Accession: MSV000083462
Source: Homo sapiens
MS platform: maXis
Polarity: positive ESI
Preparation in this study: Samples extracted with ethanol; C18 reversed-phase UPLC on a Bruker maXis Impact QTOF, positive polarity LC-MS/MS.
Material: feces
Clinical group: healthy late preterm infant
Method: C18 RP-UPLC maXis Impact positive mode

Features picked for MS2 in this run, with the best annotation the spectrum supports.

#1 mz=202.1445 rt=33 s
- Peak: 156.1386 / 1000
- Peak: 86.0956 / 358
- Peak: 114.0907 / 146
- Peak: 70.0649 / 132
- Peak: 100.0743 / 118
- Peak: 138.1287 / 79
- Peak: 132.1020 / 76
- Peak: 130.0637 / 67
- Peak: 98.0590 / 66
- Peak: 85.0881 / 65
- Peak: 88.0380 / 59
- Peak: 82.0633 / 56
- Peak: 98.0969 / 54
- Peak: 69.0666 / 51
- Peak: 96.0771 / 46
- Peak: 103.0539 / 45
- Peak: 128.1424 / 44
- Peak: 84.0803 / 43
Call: Likely formula C10H19NO3 ([M+H]+, ion C10H20NO3+). Class: Carboxylic acids and derivatives.
Candidates for C10H19NO3 [M+H]+, with the chance of each: 8% CC(=O)C(C)NC(CC(C)C)C(=O)O (in silico); 7% CCC(C)C(NC(C)C(C)=O)C(=O)O (in silico); 85% none of these
Assigned peaks: 156.1386 C9H18NO+ loss of CH2O2; 138.1287 C9H16N+ loss of CH2O2 + H2O; 132.1020 C6H14NO2+ loss of C4H6O; 128.1424 C8H18N+ loss of C2H2O3; 114.0907 C6H12NO+ loss of C4H8O2; 103.0539 C8H7+ loss of C2H13NO3; 100.0743 C5H10NO+ loss of C5H10O2; 98.0969 C6H12N+ loss of C4H8O3; 98.0590 C5H8NO+ loss of C5H12O2; 88.0380 C3H6NO2+ loss of C7H14O; 86.0956 C5H12N+ loss of C5H8O3; 84.0803 C5H10N+ loss of C5H10O3; 82.0633 C5H8N+ loss of C5H12O3; 70.0649 C4H8N+ loss of C6H12O3

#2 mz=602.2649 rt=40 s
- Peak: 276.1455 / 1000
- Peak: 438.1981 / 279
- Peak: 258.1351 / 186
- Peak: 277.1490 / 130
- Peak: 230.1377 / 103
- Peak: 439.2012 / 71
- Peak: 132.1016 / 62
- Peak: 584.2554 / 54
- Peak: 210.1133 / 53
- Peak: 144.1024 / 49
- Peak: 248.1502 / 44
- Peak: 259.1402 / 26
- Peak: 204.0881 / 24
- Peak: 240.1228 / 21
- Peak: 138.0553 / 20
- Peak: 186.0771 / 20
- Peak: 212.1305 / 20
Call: Likely formula C24H43NO16 ([M+H]+, ion C24H44NO16+).
Assigned peaks: 584.2554 C24H42NO15+ loss of H2O; 438.1981 C18H32NO11+ loss of C6H12O5; 276.1455 C12H22NO6+; 258.1351 C12H20NO5+; 248.1502 C11H22NO5+; 230.1377 C11H20NO4+; 210.1133 C11H16NO3+; 144.1024 C7H14NO2+; 132.1016 C6H14NO2+

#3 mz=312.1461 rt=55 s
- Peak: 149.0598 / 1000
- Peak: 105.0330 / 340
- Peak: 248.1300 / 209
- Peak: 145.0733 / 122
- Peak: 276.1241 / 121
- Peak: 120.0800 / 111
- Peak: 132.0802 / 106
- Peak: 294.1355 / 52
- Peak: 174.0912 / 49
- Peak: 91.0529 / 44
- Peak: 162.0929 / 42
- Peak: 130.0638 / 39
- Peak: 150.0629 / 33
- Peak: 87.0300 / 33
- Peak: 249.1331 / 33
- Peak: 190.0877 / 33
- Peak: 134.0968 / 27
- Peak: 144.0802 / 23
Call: Likely formula C15H21NO6 ([M+H]+, ion C15H22NO6+).
Assigned peaks: 294.1355 C15H20NO5+ loss of H2O; 276.1241 C15H18NO4+ loss of 2 H2O; 248.1300 C14H18NO3+ loss of CH2O2 + H2O; 174.0912 C11H12NO+ loss of C4H10O5; 162.0929 C10H12NO+ loss of C5H10O5; 149.0598 C9H9O2+ loss of C6H13NO4; 132.0802 C9H10N+ loss of C6H12O6; 120.0800 C8H10N+ loss of C7H12O6; 105.0330 C7H5O+; 91.0529 C7H7+

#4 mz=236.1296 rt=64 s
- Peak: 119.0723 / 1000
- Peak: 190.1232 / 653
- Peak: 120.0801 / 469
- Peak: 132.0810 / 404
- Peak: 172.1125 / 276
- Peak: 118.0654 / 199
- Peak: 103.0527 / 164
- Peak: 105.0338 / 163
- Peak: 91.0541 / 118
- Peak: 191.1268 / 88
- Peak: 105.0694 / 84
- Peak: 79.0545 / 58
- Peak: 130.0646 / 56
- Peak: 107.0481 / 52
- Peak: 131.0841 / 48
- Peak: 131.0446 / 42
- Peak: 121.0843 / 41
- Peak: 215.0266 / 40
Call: Likely formula C13H17NO3 ([M+H]+, ion C13H18NO3+). Class: Carboxylic acids and derivatives.
Candidates for C13H17NO3 [M+H]+, with the chance of each: 19% CC(=O)C(C)NC(Cc1ccccc1)C(=O)O (in silico); 81% none of these
Assigned peaks: 190.1232 C12H16NO+ loss of CH2O2; 172.1125 C12H14N+ loss of CH2O2 + H2O; 132.0810 C9H10N+ loss of C4H8O3; 131.0841 C10H11+ loss of C3H7NO3; 130.0646 C9H8N+ loss of C4H10O3; 120.0801 C8H10N+ loss of C5H8O3; 118.0654 C8H8N+ loss of C5H10O3; 107.0481 C7H7O+ loss of C6H11NO2; 105.0694 C8H9+ loss of C5H9NO3; 105.0338 C7H5O+ loss of C6H13NO2; 103.0527 C8H7+ loss of C5H11NO3; 91.0541 C7H7+ loss of C6H11NO3; 79.0545 C6H7+ loss of C7H11NO3

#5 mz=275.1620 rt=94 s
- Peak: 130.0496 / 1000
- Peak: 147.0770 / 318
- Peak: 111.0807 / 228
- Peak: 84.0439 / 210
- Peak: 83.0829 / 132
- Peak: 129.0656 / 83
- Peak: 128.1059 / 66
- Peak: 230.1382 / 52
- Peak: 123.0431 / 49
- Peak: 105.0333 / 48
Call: Likely formula C12H22N2O5 ([M+H]+, ion C12H23N2O5+). Class: Carboxylic acids and derivatives.
Assigned peaks: 230.1382 C11H20NO4+ loss of CH3NO; 147.0770 C5H11N2O3+ loss of C7H12O2; 130.0496 C5H8NO3+ loss of C7H15NO2; 129.0656 C5H9N2O2+ loss of C7H14O3; 128.1059 C7H14NO+ loss of C5H9NO4; 123.0431 C7H7O2+ loss of C5H16N2O3; 111.0807 C7H11O+ loss of C5H12N2O4; 105.0333 C7H5O+ loss of C5H18N2O4; 84.0439 C4H6NO+ loss of C8H17NO4

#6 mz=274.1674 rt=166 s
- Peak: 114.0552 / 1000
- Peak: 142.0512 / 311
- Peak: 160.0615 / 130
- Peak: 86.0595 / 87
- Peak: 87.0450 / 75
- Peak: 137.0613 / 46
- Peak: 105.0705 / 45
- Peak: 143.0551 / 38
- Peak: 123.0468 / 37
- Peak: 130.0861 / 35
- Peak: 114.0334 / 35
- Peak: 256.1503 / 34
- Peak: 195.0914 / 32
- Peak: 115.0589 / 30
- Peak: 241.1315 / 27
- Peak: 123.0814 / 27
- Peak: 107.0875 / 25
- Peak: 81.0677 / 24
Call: Likely formula C13H23NO5 ([M+H]+, ion C13H24NO5+). Class: Carboxylic acids and derivatives.
Candidates for C13H23NO5 [M+H]+, with the chance of each: 21% CCCCCC(=O)CC(NCCCC(=O)O)C(=O)O (in silico); 79% none of these
Assigned peaks: 160.0615 C6H10NO4+ loss of C7H14O; 142.0512 C6H8NO3+ loss of C7H16O2; 137.0613 C8H9O2+ loss of C5H15NO3; 114.0552 C5H8NO2+ loss of C8H16O3; 105.0705 C8H9+ loss of C5H15NO5; 87.0450 C4H7O2+ loss of C9H17NO3; 86.0595 C4H8NO+ loss of C9H16O4

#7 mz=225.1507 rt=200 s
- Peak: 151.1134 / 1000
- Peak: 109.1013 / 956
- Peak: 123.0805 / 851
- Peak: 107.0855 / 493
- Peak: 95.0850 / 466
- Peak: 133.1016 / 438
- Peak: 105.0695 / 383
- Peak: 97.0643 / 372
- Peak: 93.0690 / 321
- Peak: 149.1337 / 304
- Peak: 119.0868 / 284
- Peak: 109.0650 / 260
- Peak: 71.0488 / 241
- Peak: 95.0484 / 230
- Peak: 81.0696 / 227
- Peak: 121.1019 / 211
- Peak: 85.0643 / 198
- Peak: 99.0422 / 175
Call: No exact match. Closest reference: 3-hydroxy-4-decenoic acid, CCCCCC=CC(O)CC(=O)O ([M+H-H2O]+ 169.1223), shifted by +56.0262 (+C3H4O). (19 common, 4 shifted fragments) That gives C13H21O3+. The link is tentative.
Assigned peaks: 151.1134 C10H15O+ loss of C3H6O2; 133.1016 C10H13+ loss of C3H8O3; 123.0805 C8H11O+ loss of C5H10O2; 109.1013 C8H13+ loss of C5H8O3; 109.0650 C7H9O+ loss of C6H12O2; 107.0855 C8H11+ loss of C5H10O3; 105.0695 C8H9+ loss of C5H12O3; 99.0422 C5H7O2+ loss of C8H14O; 97.0643 C6H9O+ loss of C7H12O2; 95.0850 C7H11+ loss of C6H10O3; 95.0484 C6H7O+ loss of C7H14O2; 93.0690 C7H9+ loss of C6H12O3; 85.0643 C5H9O+ loss of C8H12O2; 81.0696 C6H9+ loss of C7H12O3; 71.0488 C4H7O+ loss of C9H14O2

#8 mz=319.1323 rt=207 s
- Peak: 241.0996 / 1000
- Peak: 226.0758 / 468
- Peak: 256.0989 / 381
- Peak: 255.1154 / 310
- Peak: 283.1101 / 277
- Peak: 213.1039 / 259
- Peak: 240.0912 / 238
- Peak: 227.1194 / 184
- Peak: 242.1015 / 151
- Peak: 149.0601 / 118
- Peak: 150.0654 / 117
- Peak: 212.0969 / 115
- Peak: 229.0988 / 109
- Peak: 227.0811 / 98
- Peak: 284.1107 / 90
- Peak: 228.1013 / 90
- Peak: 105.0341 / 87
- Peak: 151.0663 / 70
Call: Likely formula C16H18N2O5 ([M+H]+, ion C16H19N2O5+).
Candidates for C16H18N2O5 [M+H]+, with the chance of each: 9% C=CC1=C(C)C(O)(C=C2NC(=O)C(CCC(=O)O)=C2C)NC1=O; 8% C=CC1=C(C)C(=O)NC1(O)C=C1NC(=O)C(CCC(=O)O)=C1C; 5% C=CC1=C(C)C(=O)NC1=CC1(O)NC(=O)C(CCC(=O)O)=C1C; 78% none of these
Assigned peaks: 283.1101 C16H15N2O3+ loss of 2 H2O; 256.0989 C15H14NO3+ loss of CH5NO2; 255.1154 C15H15N2O2+ loss of CH2O2 + H2O; 241.0996 C14H13N2O2+ loss of C2H6O3; 229.0988 C13H13N2O2+ loss of C3H6O3; 228.1013 C14H14NO2+ loss of C2H5NO3; 227.1194 C14H15N2O+ loss of C2H4O4; 213.1039 C13H13N2O+ loss of C3H6O4; 149.0601 C9H9O2+ loss of C7H10N2O3; 105.0341 C7H5O+
